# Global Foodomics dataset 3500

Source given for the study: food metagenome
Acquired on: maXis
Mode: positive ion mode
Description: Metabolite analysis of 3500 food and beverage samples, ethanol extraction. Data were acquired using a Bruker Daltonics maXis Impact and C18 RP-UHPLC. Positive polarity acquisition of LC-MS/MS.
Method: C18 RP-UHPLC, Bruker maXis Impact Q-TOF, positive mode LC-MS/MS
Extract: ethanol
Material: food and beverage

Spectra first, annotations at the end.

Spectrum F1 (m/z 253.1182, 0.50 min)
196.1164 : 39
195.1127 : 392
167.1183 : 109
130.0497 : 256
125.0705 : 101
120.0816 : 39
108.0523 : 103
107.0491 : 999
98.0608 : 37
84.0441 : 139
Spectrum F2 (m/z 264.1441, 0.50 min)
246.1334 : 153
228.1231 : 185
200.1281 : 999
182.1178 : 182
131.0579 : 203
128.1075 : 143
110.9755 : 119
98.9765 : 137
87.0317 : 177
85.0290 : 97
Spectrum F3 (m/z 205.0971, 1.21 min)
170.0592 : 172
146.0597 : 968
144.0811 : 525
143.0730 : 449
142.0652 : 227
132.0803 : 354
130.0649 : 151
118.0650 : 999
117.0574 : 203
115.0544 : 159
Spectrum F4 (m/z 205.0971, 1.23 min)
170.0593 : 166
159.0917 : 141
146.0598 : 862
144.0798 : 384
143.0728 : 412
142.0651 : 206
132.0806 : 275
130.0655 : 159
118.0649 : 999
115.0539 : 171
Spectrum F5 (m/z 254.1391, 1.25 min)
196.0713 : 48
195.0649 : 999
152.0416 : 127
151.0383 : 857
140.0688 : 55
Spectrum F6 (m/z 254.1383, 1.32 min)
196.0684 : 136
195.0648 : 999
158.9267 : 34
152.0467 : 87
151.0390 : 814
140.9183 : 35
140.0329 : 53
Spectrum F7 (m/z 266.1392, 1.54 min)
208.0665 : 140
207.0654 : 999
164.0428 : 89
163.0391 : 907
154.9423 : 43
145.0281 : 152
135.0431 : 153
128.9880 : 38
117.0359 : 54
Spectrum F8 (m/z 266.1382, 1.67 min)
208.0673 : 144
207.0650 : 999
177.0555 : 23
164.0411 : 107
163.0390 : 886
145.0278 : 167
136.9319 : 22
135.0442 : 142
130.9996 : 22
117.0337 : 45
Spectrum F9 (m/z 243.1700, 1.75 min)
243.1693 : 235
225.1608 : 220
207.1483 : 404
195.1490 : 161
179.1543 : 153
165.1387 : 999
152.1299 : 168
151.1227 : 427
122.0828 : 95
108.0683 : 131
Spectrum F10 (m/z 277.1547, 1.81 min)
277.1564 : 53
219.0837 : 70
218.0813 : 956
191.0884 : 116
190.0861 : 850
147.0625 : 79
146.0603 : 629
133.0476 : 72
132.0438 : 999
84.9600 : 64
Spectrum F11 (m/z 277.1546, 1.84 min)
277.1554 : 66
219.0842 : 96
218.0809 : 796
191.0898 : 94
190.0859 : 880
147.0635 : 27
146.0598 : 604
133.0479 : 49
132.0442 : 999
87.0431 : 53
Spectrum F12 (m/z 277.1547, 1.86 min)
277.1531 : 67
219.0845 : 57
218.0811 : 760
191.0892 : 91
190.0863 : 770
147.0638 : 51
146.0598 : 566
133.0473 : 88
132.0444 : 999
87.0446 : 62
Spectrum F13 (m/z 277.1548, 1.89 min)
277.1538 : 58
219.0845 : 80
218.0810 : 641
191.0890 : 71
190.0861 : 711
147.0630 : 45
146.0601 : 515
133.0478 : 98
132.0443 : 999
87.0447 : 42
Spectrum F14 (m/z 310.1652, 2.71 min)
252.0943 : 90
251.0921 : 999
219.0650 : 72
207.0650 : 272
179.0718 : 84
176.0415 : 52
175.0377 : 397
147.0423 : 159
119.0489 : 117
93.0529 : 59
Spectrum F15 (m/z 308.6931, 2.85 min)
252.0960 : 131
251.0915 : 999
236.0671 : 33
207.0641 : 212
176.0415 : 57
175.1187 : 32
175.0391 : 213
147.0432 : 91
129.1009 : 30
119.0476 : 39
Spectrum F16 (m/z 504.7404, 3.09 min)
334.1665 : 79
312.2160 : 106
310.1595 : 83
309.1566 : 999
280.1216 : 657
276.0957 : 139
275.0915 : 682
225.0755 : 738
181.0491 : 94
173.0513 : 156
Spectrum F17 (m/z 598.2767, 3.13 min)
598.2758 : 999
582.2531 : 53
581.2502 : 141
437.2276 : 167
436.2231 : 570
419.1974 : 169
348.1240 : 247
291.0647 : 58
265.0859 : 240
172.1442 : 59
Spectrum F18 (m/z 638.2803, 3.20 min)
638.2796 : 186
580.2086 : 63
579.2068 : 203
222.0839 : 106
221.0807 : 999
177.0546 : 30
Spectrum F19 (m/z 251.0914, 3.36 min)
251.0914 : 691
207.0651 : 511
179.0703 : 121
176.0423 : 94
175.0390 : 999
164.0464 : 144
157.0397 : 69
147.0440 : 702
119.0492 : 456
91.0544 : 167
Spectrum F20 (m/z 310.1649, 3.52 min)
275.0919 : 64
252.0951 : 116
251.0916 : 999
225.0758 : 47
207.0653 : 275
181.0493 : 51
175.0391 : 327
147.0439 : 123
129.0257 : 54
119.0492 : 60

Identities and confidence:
F1 (253.1182): C12H17N2O4+; most likely C12H16N2O4 as [M+H]+. No structure assigned. Class: Carboxylic acids and derivatives.
Assigned peaks: 195.1127 C10H15N2O2+ | 167.1183 C9H15N2O+ | 130.0497 C5H8NO3+ | 125.0705 C6H9N2O+ | 107.0491 C7H7O+ | 84.0441 C4H6NO+
Structure candidates for C12H16N2O4 [M+H]+, most likely first: NC(CCC(=O)NCc1ccc(O)cc1)C(=O)O (11%) | NC(=O)CCC(NCc1ccc(O)cc1)C(=O)O (4%) | other (85%)
F2 (264.1441): C11H22NO6+; most likely C11H21NO6 as [M+H]+. No structure assigned. Class: Carboxylic acids and derivatives.
Assigned peaks: 246.1334 C11H20NO5+ | 228.1231 C11H18NO4+ | 200.1281 C10H18NO3+ | 182.1178 C10H16NO2+ | 128.1075 C7H14NO+ | 85.0290 C4H5O2+
Structure candidates for C11H21NO6 [M+H]+, most likely first: CC(C)CC(NCC(=O)C(O)C(O)CO)C(=O)O (19%) | CC(C)CC(NCC1(O)OCC(O)C1O)C(=O)O (in silico) (16%) | other (65%)
F3 (205.0971): [M+H]+, C11H12N2O2, NC(Cc1c[nH]c2ccccc12)C(=O)O, Tryptophan [level 2] Stereochemistry is not determined. Compound class: Organoheterocyclic compounds / Indoles and derivatives.
Assigned peaks: 170.0592 C11H8NO+ | 146.0597 C9H8NO+ | 144.0811 C10H10N+ | 143.0730 C10H9N+• | 142.0652 C10H8N+ | 132.0803 C9H10N+ | 130.0649 C9H8N+ indolylmethyl (quinolinium) | 118.0650 C8H8N+ | 117.0574 C8H7N+• | 115.0544 C9H7+
F4 (205.0971): Putatively Tryptophan (C11H12N2O2, [M+H]+): NC(Cc1c[nH]c2ccccc12)C(=O)O. Class: Organoheterocyclic compounds / Indoles and derivatives.
Assigned peaks: 170.0593 C11H8NO+ | 159.0917 C10H11N2+ tryptophan immonium | 146.0598 C9H8NO+ | 144.0798 C10H10N+ | 143.0728 C10H9N+• | 142.0651 C10H8N+ | 132.0806 C9H10N+ | 130.0655 C9H8N+ indolylmethyl (quinolinium) | 118.0649 C8H8N+ | 115.0539 C9H7+
F5 (254.1391): C13H20NO4+; most likely C13H20NO4 as [M]+. No structure assigned. Class: Benzene and substituted derivatives.
Assigned peaks: 195.0649 C10H11O4+ | 151.0383 C8H7O3+
Structure candidates for C13H20NO4 [M]+, most likely first: 2-(4-hydroxy-3-methoxybenzoyl)oxyethyl-trimethylazanium, COc1cc(C(=O)OCC[N+](C)(C)C)ccc1O (in silico) (19%) | other (81%)
F6 (254.1383): C13H20NO4+; most likely C13H20NO4 as [M]+. No structure assigned. Class: Benzene and substituted derivatives.
Assigned peaks: 195.0648 C10H11O4+ | 151.0390 C8H7O3+
Structure candidates for C13H20NO4 [M]+, most likely first: 2-(4-hydroxy-3-methoxybenzoyl)oxyethyl-trimethylazanium, COc1cc(C(=O)OCC[N+](C)(C)C)ccc1O (in silico) (19%) | other (81%)
F7 (266.1392): Level 2: Caffeoylcholine | C14H20NO4 | [M]+ | C[N+](C)(C)CCOC(=O)C=Cc1ccc(O)c(O)c1.
Assigned peaks: 207.0654 C11H11O4+ | 163.0391 C9H7O3+ caffeoyl acylium | 145.0281 C9H5O2+ | 135.0431 C8H7O2+
F8 (266.1382): Tentative: Caffeoylcholine (C14H20NO4, [M]+), C[N+](C)(C)CCOC(=O)C=Cc1ccc(O)c(O)c1, or a close isomer.
Assigned peaks: 207.0650 C11H11O4+ | 163.0390 C9H7O3+ | 145.0278 C9H5O2+ | 135.0442 C8H7O2+ | 117.0337 C8H5O+
F9 (243.1700): C12H23N2O3+; most likely C12H22N2O3 as [M+H]+. No structure assigned.
Assigned peaks: 243.1693 C12H23N2O3+ precursor | 207.1483 C12H19N2O+ | 195.1490 C11H19N2O+ | 179.1543 C11H19N2+ | 165.1387 C10H17N2+ | 151.1227 C9H15N2+ | 108.0683 C6H8N2+•
F10 (277.1547): Best ion formula, uncertain: C15H21N2O3+.
Assigned peaks: 277.1564 C15H21N2O3+ precursor | 218.0813 C12H12NO3+ | 190.0861 C11H12NO2+ | 146.0603 C9H8NO+ | 132.0438 C8H6NO+
Structure candidates for C15H21N2O3 [M]+, most likely first: C[N+](C)(C)CCOC(=O)CC1C(=O)Nc2ccccc21 (in silico) (13%) | other (87%)
F11 (277.1546): Best ion formula, uncertain: C15H21N2O3+.
Assigned peaks: 277.1554 C15H21N2O3+ precursor | 218.0809 C12H12NO3+ | 190.0859 C11H12NO2+ | 146.0598 C9H8NO+ | 132.0442 C8H6NO+ | 87.0431 C4H7O2+
Structure candidates for C15H21N2O3 [M]+, most likely first: C[N+](C)(C)CCOC(=O)CC1C(=O)Nc2ccccc21 (in silico) (13%) | other (87%)
F12 (277.1547): Best ion formula, uncertain: C15H21N2O3+.
Assigned peaks: 277.1531 C15H21N2O3+ precursor | 218.0811 C12H12NO3+ | 190.0863 C11H12NO2+ | 146.0598 C9H8NO+ | 132.0444 C8H6NO+ | 87.0446 C4H7O2+
Structure candidates for C15H21N2O3 [M]+, most likely first: C[N+](C)(C)CCOC(=O)CC1C(=O)Nc2ccccc21 (in silico) (13%) | other (87%)
F13 (277.1548): Best ion formula, uncertain: C15H21N2O3+.
Assigned peaks: 277.1538 C15H21N2O3+ precursor | 218.0810 C12H12NO3+ | 190.0861 C11H12NO2+ | 146.0601 C9H8NO+ | 132.0443 C8H6NO+ | 87.0447 C4H7O2+
Structure candidates for C15H21N2O3 [M]+, most likely first: C[N+](C)(C)CCOC(=O)CC1C(=O)Nc2ccccc21 (in silico) (13%) | other (87%)
F14 (310.1652): Sinapine, C16H24NO5, [M]+, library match (level 2). SMILES COc1cc(C=CC(=O)OCC[N+](C)(C)C)cc(OC)c1O. Class: Phenylpropanoids and polyketides / Cinnamic acids and derivatives.
Assigned peaks: 251.0921 C13H15O5+ | 207.0650 C11H11O4+ | 119.0489 C8H7O+
F15 (308.6931): Not annotated.
F16 (504.7404): Unknown.
F17 (598.2767): C31H40N3O9+; most likely C31H39N3O9 as [M+H]+. No structure assigned. Class: Organooxygen compounds.
Assigned peaks: 598.2758 C31H40N3O9+ precursor | 581.2502 C31H37N2O9+ | 436.2231 C25H30N3O4+ | 419.1974 C25H27N2O4+ | 348.1240 C21H18NO4+ | 291.0647 C18H11O4+ | 265.0859 C17H13O3+ | 172.1442 C8H18N3O+
Structure candidates for C31H39N3O9 [M+H]+, most likely first: O=C1C=Cc2ccc(OC3OC(CO)C(O)C(O)C3O)c(c2)Oc2ccc(cc2)C=CC(=O)NCCCNCCCCN1 (46%) | O=C1C=Cc2ccc(cc2)Oc2cc(ccc2OC2OC(CO)C(O)C(O)C2O)C=CC(=O)NCCCNCCCCN1 (in silico) (6%) | other (48%)
F18 (638.2803): Unassigned.
F19 (251.0914): Level 3: related to the [M+H]+ ion of Sinapic acid, COc1cc(C=CC(=O)O)cc(OC)c1O, with +C2H2 (+26.0157 Da). (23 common, 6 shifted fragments) Formula C13H14O5, [M+H]+. Likely change: C2H2 more (two carbons and a double bond). The link is tentative.
Assigned peaks: 251.0914 C13H15O5+ precursor | 207.0651 C11H11O4+ | 179.0703 C10H11O3+ | 175.0390 C10H7O3+ | 164.0464 C9H8O3+• | 147.0440 C9H7O2+ | 119.0492 C8H7O+
F20 (310.1649): Sinapine, C16H24NO5, [M]+, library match (level 2). SMILES c1c(C=CC(=O)OCC[N+](C)(C)C)cc(OC)c(O)c1OC. Class: Cinnamic acids and derivatives.
Assigned peaks: 251.0916 C13H15O5+ | 207.0653 C11H11O4+ | 147.0439 C9H7O2+ coumaroyl acylium | 119.0492 C8H7O+
